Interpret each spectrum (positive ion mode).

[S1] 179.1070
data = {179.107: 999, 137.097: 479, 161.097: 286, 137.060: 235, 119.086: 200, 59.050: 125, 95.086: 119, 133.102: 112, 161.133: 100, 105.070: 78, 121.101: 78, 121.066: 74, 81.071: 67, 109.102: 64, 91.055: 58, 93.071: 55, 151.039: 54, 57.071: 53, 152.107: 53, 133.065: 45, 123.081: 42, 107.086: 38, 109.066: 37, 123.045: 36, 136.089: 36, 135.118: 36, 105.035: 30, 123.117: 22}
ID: Composition C11H15O2+; not identified further. Retention 14.4 min.
Peak assignments: m/z 57.071 C4H9+; m/z 59.050 C3H7O+; m/z 81.071 C6H9+; m/z 91.055 C7H7+; m/z 93.071 C7H9+; m/z 95.086 C7H11+; m/z 105.035 C7H5O+; m/z 105.070 C8H9+; m/z 107.086 C8H11+; m/z 109.066 C7H9O+; m/z 109.102 C8H13+; m/z 119.086 C9H11+; m/z 121.066 C8H9O+; m/z 121.101 C9H13+; m/z 123.045 C7H7O2+; m/z 123.081 C8H11O+; m/z 123.117 C9H15+; m/z 133.065 C9H9O+; m/z 133.102 C10H13+; m/z 135.118 C10H15+; m/z 137.060 C8H9O2+; m/z 137.097 C9H13O+; m/z 161.097 C11H13O+; m/z 179.107 C11H15O2+ precursor

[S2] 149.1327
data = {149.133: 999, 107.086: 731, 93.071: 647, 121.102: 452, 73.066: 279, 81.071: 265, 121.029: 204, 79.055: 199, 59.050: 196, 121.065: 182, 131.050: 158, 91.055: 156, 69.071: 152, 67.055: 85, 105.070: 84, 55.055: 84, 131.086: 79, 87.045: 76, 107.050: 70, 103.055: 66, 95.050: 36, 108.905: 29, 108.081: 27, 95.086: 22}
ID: Composition C11H17+; not identified further. Retention 14.4 min.
Peak assignments: m/z 55.055 C4H7+; m/z 67.055 C5H7+; m/z 69.071 C5H9+; m/z 79.055 C6H7+; m/z 81.071 C6H9+; m/z 91.055 C7H7+; m/z 93.071 C7H9+; m/z 105.070 C8H9+; m/z 107.086 C8H11+; m/z 121.102 C9H13+; m/z 149.133 C11H17+ precursor

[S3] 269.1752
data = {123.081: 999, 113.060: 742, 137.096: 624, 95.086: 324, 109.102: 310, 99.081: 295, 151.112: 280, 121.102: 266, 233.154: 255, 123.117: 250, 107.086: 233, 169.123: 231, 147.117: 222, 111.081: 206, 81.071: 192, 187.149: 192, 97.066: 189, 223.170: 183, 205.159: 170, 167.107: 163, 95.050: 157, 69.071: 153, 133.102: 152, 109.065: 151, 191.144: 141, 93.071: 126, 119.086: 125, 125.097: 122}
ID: Composition C15H25O4+; not identified further. Retention 14.4 min.
Peak assignments: m/z 69.071 C5H9+; m/z 81.071 C6H9+; m/z 93.071 C7H9+; m/z 95.050 C6H7O+; m/z 95.086 C7H11+; m/z 97.066 C6H9O+; m/z 99.081 C6H11O+; m/z 107.086 C8H11+; m/z 109.065 C7H9O+; m/z 109.102 C8H13+; m/z 111.081 C7H11O+; m/z 113.060 C6H9O2+; m/z 119.086 C9H11+; m/z 121.102 C9H13+; m/z 123.081 C8H11O+; m/z 123.117 C9H15+; m/z 125.097 C8H13O+; m/z 133.102 C10H13+; m/z 137.096 C9H13O+; m/z 147.117 C11H15+; m/z 151.112 C10H15O+; m/z 167.107 C10H15O2+; m/z 169.123 C10H17O2+; m/z 187.149 C14H19+; m/z 191.144 C13H19O+; m/z 205.159 C14H21O+; m/z 223.170 C14H23O2+; m/z 233.154 C15H21O2+

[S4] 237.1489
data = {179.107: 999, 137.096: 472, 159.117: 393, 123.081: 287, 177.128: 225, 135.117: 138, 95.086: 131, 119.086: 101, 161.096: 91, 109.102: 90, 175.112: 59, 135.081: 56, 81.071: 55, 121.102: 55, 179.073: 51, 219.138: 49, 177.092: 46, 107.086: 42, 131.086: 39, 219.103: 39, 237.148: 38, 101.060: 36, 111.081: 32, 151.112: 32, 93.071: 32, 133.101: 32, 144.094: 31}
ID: Composition C14H21O3+; not identified further. Retention 14.5 min.
Peak assignments: m/z 81.071 C6H9+; m/z 95.086 C7H11+; m/z 107.086 C8H11+; m/z 109.102 C8H13+; m/z 119.086 C9H11+; m/z 121.102 C9H13+; m/z 123.081 C8H11O+; m/z 135.081 C9H11O+; m/z 135.117 C10H15+; m/z 137.096 C9H13O+; m/z 159.117 C12H15+; m/z 161.096 C11H13O+; m/z 175.112 C12H15O+; m/z 177.092 C11H13O2+; m/z 177.128 C12H17O+; m/z 179.107 C11H15O2+; m/z 219.138 C14H19O2+; m/z 237.148 C14H21O3+ precursor

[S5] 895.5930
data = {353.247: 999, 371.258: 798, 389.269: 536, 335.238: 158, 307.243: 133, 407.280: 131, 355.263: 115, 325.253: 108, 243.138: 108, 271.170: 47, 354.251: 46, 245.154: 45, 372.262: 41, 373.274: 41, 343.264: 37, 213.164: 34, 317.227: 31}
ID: Unknown. Retention 14.5 min.

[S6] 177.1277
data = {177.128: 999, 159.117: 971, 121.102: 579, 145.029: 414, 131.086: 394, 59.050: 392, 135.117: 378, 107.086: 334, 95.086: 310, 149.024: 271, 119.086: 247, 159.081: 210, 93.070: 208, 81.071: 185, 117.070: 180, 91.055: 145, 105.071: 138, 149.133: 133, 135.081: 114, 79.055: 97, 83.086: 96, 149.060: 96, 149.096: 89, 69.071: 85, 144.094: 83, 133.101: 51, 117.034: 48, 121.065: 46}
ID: Composition C12H17O+; not identified further. Possibly an in-source product of S4. Retention 14.5 min.
Peak assignments: m/z 59.050 C3H7O+; m/z 69.071 C5H9+; m/z 79.055 C6H7+; m/z 81.071 C6H9+; m/z 83.086 C6H11+; m/z 91.055 C7H7+; m/z 93.070 C7H9+; m/z 95.086 C7H11+; m/z 105.071 C8H9+; m/z 107.086 C8H11+; m/z 117.070 C9H9+; m/z 119.086 C9H11+; m/z 121.065 C8H9O+; m/z 121.102 C9H13+; m/z 131.086 C10H11+; m/z 133.101 C10H13+; m/z 135.081 C9H11O+; m/z 135.117 C10H15+; m/z 149.096 C10H13O+; m/z 149.133 C11H17+; m/z 159.117 C12H15+; m/z 177.128 C12H17O+ precursor

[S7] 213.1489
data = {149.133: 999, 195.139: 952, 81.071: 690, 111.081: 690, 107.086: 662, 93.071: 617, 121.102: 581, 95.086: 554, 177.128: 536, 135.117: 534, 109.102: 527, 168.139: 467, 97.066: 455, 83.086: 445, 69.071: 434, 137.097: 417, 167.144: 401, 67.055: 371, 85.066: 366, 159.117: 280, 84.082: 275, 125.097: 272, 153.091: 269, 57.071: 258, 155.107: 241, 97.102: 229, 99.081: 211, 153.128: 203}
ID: The ion is best explained as C12H21O3+. Retention 14.5 min.
Peak assignments: m/z 57.071 C4H9+; m/z 67.055 C5H7+; m/z 69.071 C5H9+; m/z 81.071 C6H9+; m/z 83.086 C6H11+; m/z 85.066 C5H9O+; m/z 93.071 C7H9+; m/z 95.086 C7H11+; m/z 97.066 C6H9O+; m/z 97.102 C7H13+; m/z 99.081 C6H11O+; m/z 107.086 C8H11+; m/z 109.102 C8H13+; m/z 111.081 C7H11O+; m/z 121.102 C9H13+; m/z 125.097 C8H13O+; m/z 135.117 C10H15+; m/z 137.097 C9H13O+; m/z 149.133 C11H17+; m/z 153.091 C9H13O2+; m/z 153.128 C10H17O+; m/z 155.107 C9H15O2+; m/z 159.117 C12H15+; m/z 167.144 C11H19O+; m/z 177.128 C12H17O+; m/z 195.139 C12H19O2+

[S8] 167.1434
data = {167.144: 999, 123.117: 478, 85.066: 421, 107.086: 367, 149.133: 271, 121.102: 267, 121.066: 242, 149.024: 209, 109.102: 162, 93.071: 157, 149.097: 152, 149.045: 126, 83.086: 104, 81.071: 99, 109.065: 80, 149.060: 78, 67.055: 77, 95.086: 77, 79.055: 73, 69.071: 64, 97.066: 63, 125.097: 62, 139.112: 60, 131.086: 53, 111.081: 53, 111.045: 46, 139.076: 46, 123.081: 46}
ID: Composition C11H19O+; not identified further. Retention 14.5 min.
Structure candidates for C11H18O [M+H]+, most likely first: 2,6,6-Trimethyl-1-cyclohexene-1-acetaldehyde, CC1=C(CC=O)C(C)(C)CCC1 0.24; other 0.76
Peak assignments: m/z 67.055 C5H7+; m/z 69.071 C5H9+; m/z 79.055 C6H7+; m/z 81.071 C6H9+; m/z 83.086 C6H11+; m/z 85.066 C5H9O+; m/z 93.071 C7H9+; m/z 95.086 C7H11+; m/z 97.066 C6H9O+; m/z 107.086 C8H11+; m/z 109.065 C7H9O+; m/z 109.102 C8H13+; m/z 111.081 C7H11O+; m/z 121.102 C9H13+; m/z 123.081 C8H11O+; m/z 123.117 C9H15+; m/z 125.097 C8H13O+; m/z 139.112 C9H15O+; m/z 149.133 C11H17+; m/z 167.144 C11H19O+ precursor

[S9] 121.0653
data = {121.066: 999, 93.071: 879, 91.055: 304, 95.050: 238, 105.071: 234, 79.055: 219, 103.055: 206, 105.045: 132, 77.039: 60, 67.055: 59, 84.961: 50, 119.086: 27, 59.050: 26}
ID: Composition C8H9O+; not identified further. Retention 14.5 min.
Peak assignments: m/z 67.055 C5H7+; m/z 77.039 C6H5+; m/z 79.055 C6H7+; m/z 91.055 C7H7+; m/z 93.071 C7H9+; m/z 95.050 C6H7O+; m/z 103.055 C8H7+; m/z 121.066 C8H9O+ precursor

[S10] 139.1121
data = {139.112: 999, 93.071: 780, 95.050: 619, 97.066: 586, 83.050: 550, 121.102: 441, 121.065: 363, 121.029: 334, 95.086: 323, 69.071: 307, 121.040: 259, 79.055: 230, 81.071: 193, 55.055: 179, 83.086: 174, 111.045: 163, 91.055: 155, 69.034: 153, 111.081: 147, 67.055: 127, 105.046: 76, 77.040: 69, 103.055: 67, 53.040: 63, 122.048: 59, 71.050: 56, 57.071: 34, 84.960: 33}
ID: Composition C9H15O+; not identified further. Retention 14.5 min.
Peak assignments: m/z 53.040 C4H5+; m/z 55.055 C4H7+; m/z 57.071 C4H9+; m/z 67.055 C5H7+; m/z 69.034 C4H5O+; m/z 69.071 C5H9+; m/z 71.050 C4H7O+; m/z 77.040 C6H5+; m/z 79.055 C6H7+; m/z 81.071 C6H9+; m/z 83.050 C5H7O+; m/z 83.086 C6H11+; m/z 91.055 C7H7+; m/z 93.071 C7H9+; m/z 95.050 C6H7O+; m/z 95.086 C7H11+; m/z 97.066 C6H9O+; m/z 111.081 C7H11O+; m/z 121.102 C9H13+; m/z 139.112 C9H15O+ precursor

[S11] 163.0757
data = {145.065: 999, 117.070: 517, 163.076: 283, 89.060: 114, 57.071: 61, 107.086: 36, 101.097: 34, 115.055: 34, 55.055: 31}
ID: Ion C10H11O2+, likely [M+H]+ of C10H10O2; structure open. Retention 14.5 min.
Peak assignments: m/z 117.070 C9H9+; m/z 145.065 C10H9O+; m/z 163.076 C10H11O2+ precursor

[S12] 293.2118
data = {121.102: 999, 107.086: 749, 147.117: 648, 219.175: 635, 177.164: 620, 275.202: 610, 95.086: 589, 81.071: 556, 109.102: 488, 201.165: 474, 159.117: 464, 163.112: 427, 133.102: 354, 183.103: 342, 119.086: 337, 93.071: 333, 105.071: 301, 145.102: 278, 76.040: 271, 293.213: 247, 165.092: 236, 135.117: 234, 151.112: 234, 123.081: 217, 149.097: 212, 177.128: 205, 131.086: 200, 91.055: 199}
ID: Composition C18H29O3+; not identified further. Retention 14.5 min.
Peak assignments: m/z 81.071 C6H9+; m/z 91.055 C7H7+; m/z 93.071 C7H9+; m/z 95.086 C7H11+; m/z 105.071 C8H9+; m/z 107.086 C8H11+; m/z 109.102 C8H13+; m/z 119.086 C9H11+; m/z 121.102 C9H13+; m/z 123.081 C8H11O+; m/z 131.086 C10H11+; m/z 133.102 C10H13+; m/z 135.117 C10H15+; m/z 145.102 C11H13+; m/z 147.117 C11H15+; m/z 149.097 C10H13O+; m/z 151.112 C10H15O+; m/z 159.117 C12H15+; m/z 163.112 C11H15O+; m/z 165.092 C10H13O2+; m/z 177.128 C12H17O+; m/z 177.164 C13H21+; m/z 183.103 C10H15O3+; m/z 201.165 C15H21+; m/z 219.175 C15H23O+; m/z 275.202 C18H27O2+; m/z 293.213 C18H29O3+ precursor

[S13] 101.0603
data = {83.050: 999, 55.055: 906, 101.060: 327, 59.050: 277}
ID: Composition C5H9O2+; not identified further. Class: Lactones. Retention 14.5 min.
Peak assignments: m/z 55.055 C4H7+; m/z 59.050 C3H7O+; m/z 83.050 C5H7O+; m/z 101.060 C5H9O2+ precursor

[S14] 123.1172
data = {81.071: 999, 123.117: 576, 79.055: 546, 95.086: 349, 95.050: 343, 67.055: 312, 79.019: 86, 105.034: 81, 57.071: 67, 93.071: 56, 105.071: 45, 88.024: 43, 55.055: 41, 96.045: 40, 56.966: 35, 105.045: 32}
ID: Composition C9H15+; not identified further. Retention 14.5 min.
Peak assignments: m/z 55.055 C4H7+; m/z 57.071 C4H9+; m/z 67.055 C5H7+; m/z 79.055 C6H7+; m/z 81.071 C6H9+; m/z 93.071 C7H9+; m/z 95.086 C7H11+; m/z 123.117 C9H15+ precursor

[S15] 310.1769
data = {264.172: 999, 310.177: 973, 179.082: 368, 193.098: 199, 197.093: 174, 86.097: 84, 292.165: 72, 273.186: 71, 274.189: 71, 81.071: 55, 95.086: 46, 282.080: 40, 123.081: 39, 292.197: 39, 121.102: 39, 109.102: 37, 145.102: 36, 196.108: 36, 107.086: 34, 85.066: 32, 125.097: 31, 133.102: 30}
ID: Ion C15H24N3O4+, likely [M+H]+ of C15H23N3O4; structure open. Class: Carboxylic acids and derivatives. Retention 14.6 min.
Peak assignments: m/z 81.071 C6H9+; m/z 86.097 C5H12N+; m/z 95.086 C7H11+; m/z 179.082 C9H11N2O2+; m/z 193.098 C10H13N2O2+; m/z 197.093 C9H13N2O3+; m/z 264.172 C14H22N3O2+; m/z 310.177 C15H24N3O4+ precursor

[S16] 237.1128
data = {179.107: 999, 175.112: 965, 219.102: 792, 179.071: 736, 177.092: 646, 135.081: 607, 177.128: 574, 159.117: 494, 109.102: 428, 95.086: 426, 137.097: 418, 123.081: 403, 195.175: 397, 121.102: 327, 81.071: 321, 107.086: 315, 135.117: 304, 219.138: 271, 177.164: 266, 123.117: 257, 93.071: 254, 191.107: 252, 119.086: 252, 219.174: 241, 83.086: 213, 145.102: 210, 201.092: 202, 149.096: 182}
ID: Composition C13H17O4+; not identified further. Retention 14.6 min.
Peak assignments: m/z 81.071 C6H9+; m/z 83.086 C6H11+; m/z 93.071 C7H9+; m/z 95.086 C7H11+; m/z 107.086 C8H11+; m/z 109.102 C8H13+; m/z 119.086 C9H11+; m/z 121.102 C9H13+; m/z 123.081 C8H11O+; m/z 123.117 C9H15+; m/z 135.081 C9H11O+; m/z 135.117 C10H15+; m/z 137.097 C9H13O+; m/z 145.102 C11H13+; m/z 149.096 C10H13O+; m/z 159.117 C12H15+; m/z 175.112 C12H15O+; m/z 177.092 C11H13O2+; m/z 179.071 C10H11O3+; m/z 179.107 C11H15O2+; m/z 191.107 C12H15O2+; m/z 201.092 C13H13O2+; m/z 219.102 C13H15O3+

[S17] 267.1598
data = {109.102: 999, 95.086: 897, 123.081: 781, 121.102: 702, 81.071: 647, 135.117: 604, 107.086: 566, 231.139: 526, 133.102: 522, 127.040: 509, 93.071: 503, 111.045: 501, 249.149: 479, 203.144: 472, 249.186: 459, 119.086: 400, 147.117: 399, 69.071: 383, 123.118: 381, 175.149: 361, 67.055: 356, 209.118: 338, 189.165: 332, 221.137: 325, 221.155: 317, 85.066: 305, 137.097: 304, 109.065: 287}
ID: Composition C15H23O4+; not identified further. Retention 14.6 min.
Structure candidates, most likely first: Dihydroartemisinin, CC1CCC2C(C)C(O)OC3OC4(C)CCC1C32OO4 as [M+H-H2O]+ 0.08; CC1=COC2OC3(C)CCC4C(C)CCC1C24OO3 as [M+H]+ 0.05; Deoxyartemisinin, CC1CCC2C(C)C(=O)OC3OC4(C)CCC1C32O4 as [M+H]+ 0.04; other 0.83
Peak assignments: m/z 67.055 C5H7+; m/z 69.071 C5H9+; m/z 81.071 C6H9+; m/z 85.066 C5H9O+; m/z 93.071 C7H9+; m/z 95.086 C7H11+; m/z 107.086 C8H11+; m/z 109.065 C7H9O+; m/z 109.102 C8H13+; m/z 111.045 C6H7O2+; m/z 119.086 C9H11+; m/z 121.102 C9H13+; m/z 123.081 C8H11O+; m/z 123.118 C9H15+; m/z 127.040 C6H7O3+; m/z 133.102 C10H13+; m/z 135.117 C10H15+; m/z 137.097 C9H13O+; m/z 147.117 C11H15+; m/z 175.149 C13H19+; m/z 189.165 C14H21+; m/z 203.144 C14H19O+; m/z 209.118 C12H17O3+; m/z 221.155 C14H21O2+; m/z 231.139 C15H19O2+; m/z 249.149 C15H21O3+

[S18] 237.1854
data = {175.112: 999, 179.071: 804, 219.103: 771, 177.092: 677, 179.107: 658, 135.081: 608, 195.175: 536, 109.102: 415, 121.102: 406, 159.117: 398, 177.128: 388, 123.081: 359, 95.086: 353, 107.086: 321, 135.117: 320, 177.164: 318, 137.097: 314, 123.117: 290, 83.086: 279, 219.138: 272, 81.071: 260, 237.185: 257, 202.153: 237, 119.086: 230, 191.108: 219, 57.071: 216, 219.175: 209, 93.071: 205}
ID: Ion C15H25O2+, likely [M+H]+ of C15H24O2; structure open. Retention 14.6 min.
Peak assignments: m/z 57.071 C4H9+; m/z 81.071 C6H9+; m/z 83.086 C6H11+; m/z 93.071 C7H9+; m/z 95.086 C7H11+; m/z 107.086 C8H11+; m/z 109.102 C8H13+; m/z 119.086 C9H11+; m/z 121.102 C9H13+; m/z 123.081 C8H11O+; m/z 123.117 C9H15+; m/z 135.081 C9H11O+; m/z 135.117 C10H15+; m/z 137.097 C9H13O+; m/z 159.117 C12H15+; m/z 175.112 C12H15O+; m/z 177.128 C12H17O+; m/z 177.164 C13H21+; m/z 179.107 C11H15O2+; m/z 195.175 C13H23O+; m/z 219.175 C15H23O+; m/z 237.185 C15H25O2+ precursor

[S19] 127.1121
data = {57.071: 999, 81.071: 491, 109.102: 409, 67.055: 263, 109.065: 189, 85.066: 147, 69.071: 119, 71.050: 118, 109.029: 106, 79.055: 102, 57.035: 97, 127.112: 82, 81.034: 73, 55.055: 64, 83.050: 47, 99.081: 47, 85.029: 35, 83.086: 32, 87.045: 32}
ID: Composition C8H15O+; not identified further. Retention 14.6 min.
Peak assignments: m/z 55.055 C4H7+; m/z 57.035 C3H5O+; m/z 57.071 C4H9+; m/z 67.055 C5H7+; m/z 69.071 C5H9+; m/z 71.050 C4H7O+; m/z 79.055 C6H7+; m/z 81.071 C6H9+; m/z 83.050 C5H7O+; m/z 85.066 C5H9O+; m/z 99.081 C6H11O+; m/z 109.102 C8H13+; m/z 127.112 C8H15O+ precursor

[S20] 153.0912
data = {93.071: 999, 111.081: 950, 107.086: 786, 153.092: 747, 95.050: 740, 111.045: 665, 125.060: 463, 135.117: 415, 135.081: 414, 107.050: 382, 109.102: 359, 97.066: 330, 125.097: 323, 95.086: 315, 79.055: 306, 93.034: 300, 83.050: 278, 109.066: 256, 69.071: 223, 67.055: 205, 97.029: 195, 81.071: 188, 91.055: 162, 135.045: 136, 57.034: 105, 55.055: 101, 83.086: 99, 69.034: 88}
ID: Composition C9H13O2+; not identified further. Retention 14.6 min.
Peak assignments: m/z 55.055 C4H7+; m/z 57.034 C3H5O+; m/z 67.055 C5H7+; m/z 69.034 C4H5O+; m/z 69.071 C5H9+; m/z 79.055 C6H7+; m/z 81.071 C6H9+; m/z 83.050 C5H7O+; m/z 83.086 C6H11+; m/z 91.055 C7H7+; m/z 93.034 C6H5O+; m/z 93.071 C7H9+; m/z 95.050 C6H7O+; m/z 95.086 C7H11+; m/z 97.029 C5H5O2+; m/z 97.066 C6H9O+; m/z 107.050 C7H7O+; m/z 107.086 C8H11+; m/z 109.066 C7H9O+; m/z 109.102 C8H13+; m/z 111.045 C6H7O2+; m/z 111.081 C7H11O+; m/z 125.060 C7H9O2+; m/z 125.097 C8H13O+; m/z 135.081 C9H11O+; m/z 153.092 C9H13O2+ precursor

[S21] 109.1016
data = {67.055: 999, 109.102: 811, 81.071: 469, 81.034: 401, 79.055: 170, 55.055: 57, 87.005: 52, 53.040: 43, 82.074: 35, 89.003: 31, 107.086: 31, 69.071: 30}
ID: Composition C8H13+; not identified further. Retention 14.6 min.
Peak assignments: m/z 53.040 C4H5+; m/z 55.055 C4H7+; m/z 67.055 C5H7+; m/z 79.055 C6H7+; m/z 81.071 C6H9+; m/z 109.102 C8H13+ precursor

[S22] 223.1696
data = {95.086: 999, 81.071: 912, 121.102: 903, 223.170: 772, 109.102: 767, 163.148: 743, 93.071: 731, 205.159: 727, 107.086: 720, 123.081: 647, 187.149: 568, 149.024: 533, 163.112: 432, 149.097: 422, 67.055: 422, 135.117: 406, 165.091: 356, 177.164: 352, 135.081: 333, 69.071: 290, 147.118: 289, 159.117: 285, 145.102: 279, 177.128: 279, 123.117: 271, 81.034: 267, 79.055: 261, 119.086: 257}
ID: Composition C14H23O2+; not identified further. Retention 14.6 min.
Peak assignments: m/z 67.055 C5H7+; m/z 69.071 C5H9+; m/z 79.055 C6H7+; m/z 81.034 C5H5O+; m/z 81.071 C6H9+; m/z 93.071 C7H9+; m/z 95.086 C7H11+; m/z 107.086 C8H11+; m/z 109.102 C8H13+; m/z 119.086 C9H11+; m/z 121.102 C9H13+; m/z 123.081 C8H11O+; m/z 123.117 C9H15+; m/z 135.081 C9H11O+; m/z 135.117 C10H15+; m/z 145.102 C11H13+; m/z 147.118 C11H15+; m/z 149.097 C10H13O+; m/z 159.117 C12H15+; m/z 163.112 C11H15O+; m/z 163.148 C12H19+; m/z 165.091 C10H13O2+; m/z 177.128 C12H17O+; m/z 177.164 C13H21+; m/z 187.149 C14H19+; m/z 205.159 C14H21O+; m/z 223.170 C14H23O2+ precursor

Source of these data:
Source: Mus musculus
MS platform: Q-Exactive
Study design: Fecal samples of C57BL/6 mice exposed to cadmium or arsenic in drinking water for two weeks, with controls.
Time: 2 weeks exposure
Strain: C57BL/6
Method: nanoLC Q-Exactive positive DDA
Medium: drinking water
Material: feces
Data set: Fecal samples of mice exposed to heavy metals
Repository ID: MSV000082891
